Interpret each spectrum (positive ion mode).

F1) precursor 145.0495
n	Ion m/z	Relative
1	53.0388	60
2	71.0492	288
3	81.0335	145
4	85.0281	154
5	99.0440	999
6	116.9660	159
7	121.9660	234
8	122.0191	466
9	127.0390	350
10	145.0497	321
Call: The ion is C6H9O4+. Elutes at 6.5 min.
Fragment ions: 53.0388: C4H5+ (loss of C2H4O4); 71.0492: C4H7O+ (loss of C2H2O3); 81.0335: C5H5O+ (loss of CH2O2 + H2O); 85.0281: C4H5O2+ (loss of C2H4O2); 99.0440: C5H7O2+ (loss of CH2O2); 127.0390: C6H7O3+ (loss of H2O); 145.0497: C6H9O4+ precursor

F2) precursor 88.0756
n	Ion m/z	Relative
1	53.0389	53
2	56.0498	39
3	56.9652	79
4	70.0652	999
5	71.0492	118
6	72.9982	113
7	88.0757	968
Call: C4H10NO+; most likely C4H9NO as [M+H]+. No structure assigned. Elutes at 6.5 min.
Ranked candidates for C4H9NO [M+H]+: 10% 3-iminobutan-2-ol, CC(=N)C(C)O; 8% 4-iminobutan-2-ol, CC(O)CC=N; 5% 4-iminobutan-1-ol, N=CCCCO; 77% not listed
Fragment ions: 53.0389: C4H5+ (loss of H2O + NH3); 70.0652: C4H8N+ (loss of H2O); 71.0492: C4H7O+ (loss of NH3); 88.0757: C4H10NO+ precursor

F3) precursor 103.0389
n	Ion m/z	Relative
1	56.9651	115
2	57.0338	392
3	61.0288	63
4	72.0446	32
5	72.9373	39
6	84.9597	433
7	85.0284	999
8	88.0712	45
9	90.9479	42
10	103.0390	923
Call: C4H7O3+; most likely C4H6O3 as [M+H]+. No structure assigned. Elutes at 6.5 min.
Ranked candidates for C4H6O3 [M+H]+: 9% Acetoacetic acid, CC(=O)CC(=O)O; 6% O=C1CC(O)CO1; 5% 3,4-dihydroxybut-3-en-2-one, CC(=O)C(O)=CO; 80% not listed
Fragment ions: 57.0338: C3H5O+ (loss of CH2O2); 61.0288: C2H5O2+ (loss of C2H2O); 85.0284: C4H5O2+ (loss of H2O); 103.0390: C4H7O3+ precursor

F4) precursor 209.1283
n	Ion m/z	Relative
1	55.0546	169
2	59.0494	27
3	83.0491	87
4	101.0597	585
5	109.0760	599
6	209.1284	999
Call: The ion is C11H17N2O2+. Elutes at 6.6 min.
Fragment ions: 55.0546: C4H7+; 59.0494: C3H7O+; 83.0491: C5H7O+; 101.0597: C5H9O2+; 109.0760: C6H9N2+; 209.1284: C11H17N2O2+ precursor

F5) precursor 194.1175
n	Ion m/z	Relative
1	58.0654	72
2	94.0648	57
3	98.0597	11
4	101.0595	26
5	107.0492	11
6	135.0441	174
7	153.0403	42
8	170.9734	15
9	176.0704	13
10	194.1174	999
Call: The ion is C11H16NO2+. Elutes at 6.6 min.
Ranked candidates for C11H16NO2 [M]+: 18% (4-carboxyphenyl)methyl-trimethylazanium, C[N+](C)(C)Cc1ccc(C(=O)O)cc1; 4% (3-carboxyphenyl)methyl-trimethylazanium, C[N+](C)(C)Cc1cccc(C(=O)O)c1; 78% not listed
Fragment ions: 58.0654: C3H8N+; 94.0648: C6H8N+; 98.0597: C5H8NO+ (loss of C6H8O); 101.0595: C5H9O2+ (loss of C6H7N); 107.0492: C7H7O+ (loss of C4H9NO); 135.0441: C8H7O2+ (loss of C3H9N); 194.1174: C11H16NO2+ precursor

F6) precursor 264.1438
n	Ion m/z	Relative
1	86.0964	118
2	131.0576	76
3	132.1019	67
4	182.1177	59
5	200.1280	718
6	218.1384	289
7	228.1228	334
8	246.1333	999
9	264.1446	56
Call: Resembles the [M+H]+ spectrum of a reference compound (CC(C)CC(NC(C=O)C(O)C(O)C(O)CO)C(=O)O, m/z 294.1547); the precursor differs by -CH2O. Ion C11H22NO6+, neutral C11H21NO6. The link is tentative. Elutes at 6.6 min.
Fragment ions: 86.0964: C5H12N+; 132.1019: C6H14NO2+; 182.1177: C10H16NO2+ (loss of CH6O4); 200.1280: C10H18NO3+ (loss of CH2O2 + H2O); 218.1384: C10H20NO4+ (loss of CH2O2); 228.1228: C11H18NO4+ (loss of 2 H2O); 246.1333: C11H20NO5+ (loss of H2O); 264.1446: C11H22NO6+ precursor

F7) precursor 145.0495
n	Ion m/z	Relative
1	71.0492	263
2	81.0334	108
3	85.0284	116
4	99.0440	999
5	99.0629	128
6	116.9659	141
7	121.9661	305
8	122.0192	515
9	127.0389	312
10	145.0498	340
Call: The ion is C6H9O4+. Elutes at 6.6 min.
Fragment ions: 71.0492: C4H7O+ (loss of C2H2O3); 81.0334: C5H5O+ (loss of CH2O2 + H2O); 85.0284: C4H5O2+ (loss of C2H4O2); 99.0440: C5H7O2+ (loss of CH2O2); 127.0389: C6H7O3+ (loss of H2O); 145.0498: C6H9O4+ precursor

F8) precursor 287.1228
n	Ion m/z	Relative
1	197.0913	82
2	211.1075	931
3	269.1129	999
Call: Formula C12H18N2O6 ([M+H]+), rings plus double bonds: 5. No structure assigned. Elutes at 6.6 min.
Fragment ions: 197.0913: C9H13N2O3+ (loss of C3H6O3); 211.1075: C10H15N2O3+ (loss of C2H4O3); 269.1129: C12H17N2O5+ (loss of H2O)

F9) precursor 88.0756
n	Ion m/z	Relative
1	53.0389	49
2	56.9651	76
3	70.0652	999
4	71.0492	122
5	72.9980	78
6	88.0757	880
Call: C4H10NO+; most likely C4H9NO as [M+H]+. No structure assigned. Elutes at 6.6 min.
Ranked candidates for C4H9NO [M+H]+: 10% 3-iminobutan-2-ol, CC(=N)C(C)O; 8% 4-iminobutan-2-ol, CC(O)CC=N; 5% 4-iminobutan-1-ol, N=CCCCO; 77% not listed
Fragment ions: 53.0389: C4H5+ (loss of H2O + NH3); 70.0652: C4H8N+ (loss of H2O); 71.0492: C4H7O+ (loss of NH3); 88.0757: C4H10NO+ precursor

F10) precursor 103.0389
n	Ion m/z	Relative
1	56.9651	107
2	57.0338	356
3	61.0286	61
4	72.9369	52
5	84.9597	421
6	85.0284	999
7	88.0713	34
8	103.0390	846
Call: C4H7O3+; most likely C4H6O3 as [M+H]+. No structure assigned. Elutes at 6.6 min.
Ranked candidates for C4H6O3 [M+H]+: 9% Acetoacetic acid, CC(=O)CC(=O)O; 6% O=C1CC(O)CO1; 5% 3,4-dihydroxybut-3-en-2-one, CC(=O)C(O)=CO; 80% not listed
Fragment ions: 57.0338: C3H5O+ (loss of CH2O2); 61.0286: C2H5O2+ (loss of C2H2O); 85.0284: C4H5O2+ (loss of H2O); 103.0390: C4H7O3+ precursor

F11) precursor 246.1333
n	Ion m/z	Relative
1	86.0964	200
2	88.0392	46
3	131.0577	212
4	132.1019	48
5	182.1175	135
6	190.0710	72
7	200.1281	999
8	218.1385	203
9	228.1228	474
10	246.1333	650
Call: The ion is C11H20NO5+. Class: Carboxylic acids and derivatives. Elutes at 6.6 min.
Fragment ions: 86.0964: C5H12N+; 88.0392: C3H6NO2+; 132.1019: C6H14NO2+; 182.1175: C10H16NO2+ (loss of CH2O2 + H2O); 190.0710: C7H12NO5+ (loss of C4H8); 200.1281: C10H18NO3+ (loss of CH2O2); 218.1385: C10H20NO4+ (loss of CO); 228.1228: C11H18NO4+ (loss of H2O); 246.1333: C11H20NO5+ precursor

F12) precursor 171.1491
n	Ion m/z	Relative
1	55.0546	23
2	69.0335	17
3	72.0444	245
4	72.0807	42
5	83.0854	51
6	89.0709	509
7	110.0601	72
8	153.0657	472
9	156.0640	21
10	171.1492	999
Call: C9H19N2O+; most likely C9H18N2O as [M+H]+. No structure assigned. Elutes at 6.7 min.
Ranked candidates for C9H18N2O [M+H]+: 35% 3-Cyclohexyl-1,1-dimethylurea, CN(C)C(=O)NC1CCCCC1; 65% not listed
Fragment ions: 55.0546: C4H7+; 72.0444: C3H6NO+ (loss of C6H13N); 72.0807: C4H10N+ (loss of C5H9NO); 83.0854: C6H11+ (loss of C3H8N2O); 89.0709: C3H9N2O+ (loss of C6H10); 171.1492: C9H19N2O+ precursor

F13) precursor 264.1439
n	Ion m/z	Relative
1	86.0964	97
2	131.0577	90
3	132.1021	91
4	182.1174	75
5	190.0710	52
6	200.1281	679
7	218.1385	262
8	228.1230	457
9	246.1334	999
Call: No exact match. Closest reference: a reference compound, CC(C)CC(NC(C=O)C(O)C(O)C(O)CO)C(=O)O ([M+H]+ 294.1547), shifted by -30.0106 (-CH2O). Formula C11H21NO6, [M+H]+. Treat the relationship as a lead only. Elutes at 6.7 min.
Fragment ions: 86.0964: C5H12N+; 132.1021: C6H14NO2+; 182.1174: C10H16NO2+ (loss of CH6O4); 190.0710: C7H12NO5+ (loss of C4H10O); 200.1281: C10H18NO3+ (loss of CH2O2 + H2O); 218.1385: C10H20NO4+ (loss of CH2O2); 228.1230: C11H18NO4+ (loss of 2 H2O); 246.1334: C11H20NO5+ (loss of H2O)

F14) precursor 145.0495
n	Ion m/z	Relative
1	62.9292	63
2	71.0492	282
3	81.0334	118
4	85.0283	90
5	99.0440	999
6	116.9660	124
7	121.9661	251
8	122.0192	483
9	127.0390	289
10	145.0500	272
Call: The ion is C6H9O4+. Elutes at 6.7 min.
Fragment ions: 71.0492: C4H7O+ (loss of C2H2O3); 81.0334: C5H5O+ (loss of CH2O2 + H2O); 85.0283: C4H5O2+ (loss of C2H4O2); 99.0440: C5H7O2+ (loss of CH2O2); 127.0390: C6H7O3+ (loss of H2O); 145.0500: C6H9O4+ precursor

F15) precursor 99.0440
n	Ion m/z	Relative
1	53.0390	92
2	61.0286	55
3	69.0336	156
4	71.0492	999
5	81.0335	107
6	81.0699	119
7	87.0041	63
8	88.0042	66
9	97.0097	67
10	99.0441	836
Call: The ion is C5H7O2+. Elutes at 6.7 min.
Ranked candidates for C5H6O2 [M+H]+: 6% Furfuryl alcohol, OCc1ccco1; 6% 2-oxopent-3-enal, CC=CC(=O)C=O; 3% 2H-pyran-5-one, O=C1C=CCOC1; 85% not listed
Fragment ions: 53.0390: C4H5+ (loss of CH2O2); 61.0286: C2H5O2+ (loss of C3H2); 69.0336: C4H5O+ (loss of CH2O); 71.0492: C4H7O+ (loss of CO); 81.0335: C5H5O+ (loss of H2O); 99.0441: C5H7O2+ precursor

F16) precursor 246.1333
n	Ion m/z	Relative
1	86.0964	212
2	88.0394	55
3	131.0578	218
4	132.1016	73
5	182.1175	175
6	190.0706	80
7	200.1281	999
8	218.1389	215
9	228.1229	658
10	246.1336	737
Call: The ion is C11H20NO5+. Class: Carboxylic acids and derivatives. Elutes at 6.8 min.
Fragment ions: 86.0964: C5H12N+; 88.0394: C3H6NO2+; 132.1016: C6H14NO2+; 182.1175: C10H16NO2+ (loss of CH2O2 + H2O); 190.0706: C7H12NO5+ (loss of C4H8); 200.1281: C10H18NO3+ (loss of CH2O2); 218.1389: C10H20NO4+ (loss of CO); 228.1229: C11H18NO4+ (loss of H2O); 246.1336: C11H20NO5+ precursor

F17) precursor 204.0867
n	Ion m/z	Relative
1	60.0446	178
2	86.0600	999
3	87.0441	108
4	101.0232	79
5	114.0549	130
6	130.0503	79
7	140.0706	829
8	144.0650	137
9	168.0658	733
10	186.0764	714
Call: C8H14NO5+; most likely C8H13NO5 as [M+H]+. No structure assigned. Class: Carboxylic acids and derivatives. Elutes at 6.8 min.
Ranked candidates for C8H13NO5 [M+H]+: 11% 4-(3-carboxypropylamino)-4-oxobutanoic acid, O=C(O)CCCNC(=O)CCC(=O)O (in silico); 89% not listed
Fragment ions: 60.0446: C2H6NO+; 86.0600: C4H8NO+; 87.0441: C4H7O2+; 101.0232: C4H5O3+; 114.0549: C5H8NO2+ (loss of C3H6O3); 130.0503: C5H8NO3+ (loss of C3H6O2); 140.0706: C7H10NO2+ (loss of CH2O2 + H2O); 144.0650: C6H10NO3+ (loss of C2H4O2); 168.0658: C8H10NO3+ (loss of 2 H2O); 186.0764: C8H12NO4+ (loss of H2O)

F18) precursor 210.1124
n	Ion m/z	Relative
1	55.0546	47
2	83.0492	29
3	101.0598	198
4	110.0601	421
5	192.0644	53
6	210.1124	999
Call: The ion is C11H16NO3+. Elutes at 6.9 min.
Fragment ions: 55.0546: C4H7+; 83.0492: C5H7O+; 101.0598: C5H9O2+; 110.0601: C6H8NO+; 210.1124: C11H16NO3+ precursor

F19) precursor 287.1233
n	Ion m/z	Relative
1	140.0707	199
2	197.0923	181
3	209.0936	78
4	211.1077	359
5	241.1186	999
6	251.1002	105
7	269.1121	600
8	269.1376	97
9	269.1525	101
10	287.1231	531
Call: The ion is C12H19N2O6+. Elutes at 6.9 min.
Fragment ions: 140.0707: C7H10NO2+; 197.0923: C9H13N2O3+ (loss of C3H6O3); 211.1077: C10H15N2O3+ (loss of C2H4O3); 241.1186: C11H17N2O4+ (loss of CH2O2); 269.1121: C12H17N2O5+ (loss of H2O); 287.1231: C12H19N2O6+ precursor

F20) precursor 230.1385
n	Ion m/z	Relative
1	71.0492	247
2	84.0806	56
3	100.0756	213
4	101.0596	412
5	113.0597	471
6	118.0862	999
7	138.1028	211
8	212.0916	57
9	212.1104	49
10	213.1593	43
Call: C11H20NO4+; most likely C11H19NO4 as [M+H]+. No structure assigned. Class: Carboxylic acids and derivatives. Elutes at 6.9 min.
Ranked candidates for C11H19NO4 [M+H]+: 14% 3-methyl-2-(5-oxohexanoylamino)butanoic acid, CC(=O)CCCC(=O)NC(C(=O)O)C(C)C; 5% CCCC(=O)CC(=O)NC(C(=O)O)C(C)C (in silico); 81% not listed
Fragment ions: 71.0492: C4H7O+; 84.0806: C5H10N+; 100.0756: C5H10NO+; 101.0596: C5H9O2+; 113.0597: C6H9O2+; 118.0862: C5H12NO2+

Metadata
Source: Homo sapiens
Preparation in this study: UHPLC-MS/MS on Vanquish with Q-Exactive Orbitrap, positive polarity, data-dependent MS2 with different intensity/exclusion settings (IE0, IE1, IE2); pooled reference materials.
Material: stool
Treatment: vegan diet
Extract: lyophilized
Method: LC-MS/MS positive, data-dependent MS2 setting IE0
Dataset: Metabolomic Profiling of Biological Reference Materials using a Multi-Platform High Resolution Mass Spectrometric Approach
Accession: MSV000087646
